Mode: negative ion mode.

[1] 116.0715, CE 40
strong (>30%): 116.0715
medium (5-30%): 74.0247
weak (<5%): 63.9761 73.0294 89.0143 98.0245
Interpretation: Assigned ions: 74.0247 C2H4NO2-, 73.0294 C3H5O2-. The ion is C5H10NO2-. Confidence 1.00. Eluted at 7.3 min.

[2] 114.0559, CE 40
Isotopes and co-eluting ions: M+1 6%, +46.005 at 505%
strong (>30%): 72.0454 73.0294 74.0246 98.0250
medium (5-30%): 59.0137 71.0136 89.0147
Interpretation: Assigned ions: 74.0246 C2H4NO2-, 73.0294 C3H5O2-, 72.0454 C3H6NO-. C5H8NO2-; most likely C5H9NO2 as [M-H]-. No structure assigned. Confidence 0.90. Eluted at 7.1 min.
Possible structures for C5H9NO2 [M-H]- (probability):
N-Methyldiacetamide, CC(=O)N(C)C(C)=O 0.07
2-(prop-1-en-2-ylamino)acetic acid, C=C(C)NCC(=O)O 0.07
N-hydroxy-N-prop-1-en-2-ylacetamide, C=C(C)N(O)C(C)=O 0.03
N-(2-oxopropyl)acetamide, CC(=O)CNC(C)=O 0.03
other 0.80

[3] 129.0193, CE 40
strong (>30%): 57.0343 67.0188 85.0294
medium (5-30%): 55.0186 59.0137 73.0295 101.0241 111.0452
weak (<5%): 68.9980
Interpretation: The ion is C5H5O4-. Confidence 1.00. Eluted at 7.3 min.

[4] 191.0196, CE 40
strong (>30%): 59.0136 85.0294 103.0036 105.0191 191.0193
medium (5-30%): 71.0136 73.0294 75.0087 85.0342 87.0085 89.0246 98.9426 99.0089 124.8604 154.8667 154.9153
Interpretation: C6H7O7-; most likely C6H8O7 as [M-H]-. No structure assigned. Confidence 0.95. Eluted at 6.9 min.
Possible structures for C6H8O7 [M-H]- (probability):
3-hydroxy-3,6-bis(hydroxymethyl)-1,4-dioxane-2,5-dione, O=C1OC(O)(CO)C(=O)OC1CO 0.29
3-hydroxy-2-(3-hydroxy-2-oxopropanoyl)oxypropanoic acid, O=C(CO)C(=O)OC(CO)C(=O)O 0.10
O=C(O)C(=O)C(=O)C(O)C(O)CO 0.06
O=C(CO)C(=O)OC(=O)C(O)CO (in silico) 0.03
other 0.52

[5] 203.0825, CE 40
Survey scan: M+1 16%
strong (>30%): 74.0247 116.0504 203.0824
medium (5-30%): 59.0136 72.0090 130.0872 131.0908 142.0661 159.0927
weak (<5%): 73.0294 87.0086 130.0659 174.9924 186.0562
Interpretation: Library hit: Tryptophan; C11H12N2O2; [M-H]-; NC(Cc1c[nH]c2ccccc12)C(=O)O. Eluted at 7.1 min.

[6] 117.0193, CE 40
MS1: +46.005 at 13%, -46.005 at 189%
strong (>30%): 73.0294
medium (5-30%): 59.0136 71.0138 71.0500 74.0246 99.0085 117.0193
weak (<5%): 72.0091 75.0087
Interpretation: The ion is C4H5O4-. Confidence 1.00. Eluted at 6.8 min.

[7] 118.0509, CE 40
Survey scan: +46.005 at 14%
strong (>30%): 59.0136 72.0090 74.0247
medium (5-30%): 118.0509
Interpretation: C4H8NO3-; most likely C4H9NO3 as [M-H]-. No structure assigned. Confidence 0.94. Eluted at 6.7 min.
Possible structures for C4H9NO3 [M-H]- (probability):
threonine, CC(O)C(N)C(=O)O 0.44
N-hydroxy-N-(2-hydroxyethyl)acetamide, CC(=O)N(O)CCO 0.09
.gamma.-Amino-.beta.-hydroxybutyric acid, NCC(O)CC(=O)O 0.08
N-ethoxy-N-hydroxyacetamide, CCON(O)C(C)=O 0.08
N-hydroxy-N-(1-hydroxyethyl)acetamide, CC(=O)N(O)C(C)O 0.05
other 0.26

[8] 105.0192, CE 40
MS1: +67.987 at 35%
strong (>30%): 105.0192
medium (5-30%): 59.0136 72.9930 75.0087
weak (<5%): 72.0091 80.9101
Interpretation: The ion is C3H5O4-. Confidence 1.00. Eluted at 6.9 min.

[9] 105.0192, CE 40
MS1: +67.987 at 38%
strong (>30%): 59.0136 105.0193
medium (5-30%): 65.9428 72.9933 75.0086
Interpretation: The ion is C3H5O4-. Confidence 1.00. Eluted at 6.7 min.

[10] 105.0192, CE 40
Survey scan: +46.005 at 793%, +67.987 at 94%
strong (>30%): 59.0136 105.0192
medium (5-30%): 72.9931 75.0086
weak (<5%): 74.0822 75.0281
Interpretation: The ion is C3H5O4-. Confidence 1.00. Eluted at 7.1 min.

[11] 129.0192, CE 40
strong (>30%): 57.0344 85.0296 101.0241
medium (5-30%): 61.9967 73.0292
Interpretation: Fragments: 101.0241 C4H5O3-, 85.0296 C4H5O2-, 73.0292 C3H5O2-, 57.0344 C3H5O-. The ion is C5H5O4-. Confidence 1.00. Eluted at 7.1 min.

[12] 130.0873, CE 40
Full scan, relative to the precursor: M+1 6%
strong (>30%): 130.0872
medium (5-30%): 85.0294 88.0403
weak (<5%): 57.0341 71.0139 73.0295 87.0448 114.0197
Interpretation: The ion is C6H12NO2-. Confidence 1.00. Eluted at 6.9 min.

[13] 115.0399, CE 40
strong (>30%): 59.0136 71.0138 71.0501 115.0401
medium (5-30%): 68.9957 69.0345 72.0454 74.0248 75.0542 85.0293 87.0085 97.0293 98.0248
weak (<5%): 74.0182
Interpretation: The ion is C5H7O3-. Confidence 1.00. Eluted at 7.1 min.

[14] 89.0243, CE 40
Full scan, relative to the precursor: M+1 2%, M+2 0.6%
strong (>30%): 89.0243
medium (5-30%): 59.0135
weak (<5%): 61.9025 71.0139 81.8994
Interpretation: C3H5O3-; most likely C3H6O3 as [M-H]-. No structure assigned. Confidence 0.92. Eluted at 6.9 min.
Possible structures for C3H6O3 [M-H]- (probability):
3-hydroxypropionic acid, O=C(O)CCO 0.30
Dihydroxyacetone, O=C(CO)CO 0.06
2-(hydroxymethyl)oxiran-2-ol, OCC1(O)CO1 0.05
other 0.59

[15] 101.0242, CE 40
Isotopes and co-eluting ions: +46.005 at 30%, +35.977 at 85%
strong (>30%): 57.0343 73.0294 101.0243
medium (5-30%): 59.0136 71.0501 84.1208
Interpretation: The ion is C4H5O3-. Confidence 1.00. Eluted at 7.3 min.

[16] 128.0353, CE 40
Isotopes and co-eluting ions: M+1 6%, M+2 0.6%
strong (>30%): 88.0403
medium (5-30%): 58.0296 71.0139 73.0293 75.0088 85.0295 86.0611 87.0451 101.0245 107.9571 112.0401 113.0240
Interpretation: Ion formula probably C5H6NO3-. Confidence 0.51. Eluted at 7.0 min.

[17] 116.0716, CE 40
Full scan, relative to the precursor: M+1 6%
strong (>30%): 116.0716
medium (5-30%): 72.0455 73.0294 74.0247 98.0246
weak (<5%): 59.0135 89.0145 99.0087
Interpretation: The ion is C5H10NO2-. Confidence 1.00. Eluted at 6.9 min.

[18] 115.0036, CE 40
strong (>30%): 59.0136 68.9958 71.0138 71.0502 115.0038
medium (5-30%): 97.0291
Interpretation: The ion is C4H3O4-. Confidence 1.00. Eluted at 6.9 min.

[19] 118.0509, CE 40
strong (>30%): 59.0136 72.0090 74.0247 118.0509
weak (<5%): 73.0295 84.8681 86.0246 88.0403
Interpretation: C4H8NO3-; most likely C4H9NO3 as [M-H]-. No structure assigned. Confidence 0.96. Eluted at 6.9 min.
Possible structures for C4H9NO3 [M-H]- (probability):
threonine, CC(O)C(N)C(=O)O 0.33
other 0.67

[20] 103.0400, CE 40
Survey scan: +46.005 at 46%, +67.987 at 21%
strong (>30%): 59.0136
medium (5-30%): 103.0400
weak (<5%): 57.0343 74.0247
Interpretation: The ion is C4H7O3-. Confidence 1.00. Eluted at 7.3 min.

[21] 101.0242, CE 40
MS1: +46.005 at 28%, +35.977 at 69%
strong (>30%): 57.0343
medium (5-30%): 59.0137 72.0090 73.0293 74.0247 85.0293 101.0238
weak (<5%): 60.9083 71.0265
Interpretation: Main product ions: 73.0293 C3H5O2-, 59.0137 C2H3O2-, 57.0343 C3H5O-. The ion is C4H5O3-. Confidence 1.00. Eluted at 6.8 min.

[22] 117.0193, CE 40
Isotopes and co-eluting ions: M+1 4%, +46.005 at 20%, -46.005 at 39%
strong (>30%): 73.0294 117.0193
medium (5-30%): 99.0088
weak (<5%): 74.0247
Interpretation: The ion is C4H5O4-. Confidence 1.00. Eluted at 7.0 min.

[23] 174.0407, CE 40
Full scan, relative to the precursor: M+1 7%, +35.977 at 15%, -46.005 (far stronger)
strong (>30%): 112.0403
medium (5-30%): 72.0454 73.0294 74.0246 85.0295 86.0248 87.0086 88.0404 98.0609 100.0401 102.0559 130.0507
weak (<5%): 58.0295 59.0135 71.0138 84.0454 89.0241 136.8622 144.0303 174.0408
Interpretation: Fragments: 130.0507 C5H8NO3-, 112.0403 C5H6NO2-, 100.0401 C4H6NO2-. The ion is C6H8NO5-. Confidence 1.00. Eluted at 7.2 min.

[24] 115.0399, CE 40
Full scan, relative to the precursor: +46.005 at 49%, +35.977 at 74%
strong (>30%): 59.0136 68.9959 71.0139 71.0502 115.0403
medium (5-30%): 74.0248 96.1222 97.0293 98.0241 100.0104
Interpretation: The ion is C5H7O3-. Confidence 1.00. Eluted at 6.9 min.

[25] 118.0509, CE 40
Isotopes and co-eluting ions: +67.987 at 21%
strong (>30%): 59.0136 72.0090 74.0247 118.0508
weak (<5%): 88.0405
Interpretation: C4H8NO3-; most likely C4H9NO3 as [M-H]-. No structure assigned. Confidence 0.96. Eluted at 7.1 min.
Possible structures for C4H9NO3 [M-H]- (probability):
threonine, CC(O)C(N)C(=O)O 0.34
other 0.66

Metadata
Organism listed for the study: Homo sapiens
MS platform: Thermo Q Exactive Plus Orbitrap
Study design: Metabolomics of myeloid cells isolated from glioblastoma patients, comparing tumor-infiltrating cells with peripheral blood cells. The study examines the creatine pathway in tumor-associated myeloid cells.
Sample: material: Brain; chromatography: HILIC; Water''s Xbridge amide (100 x 3mm, 3.5 um)
Project: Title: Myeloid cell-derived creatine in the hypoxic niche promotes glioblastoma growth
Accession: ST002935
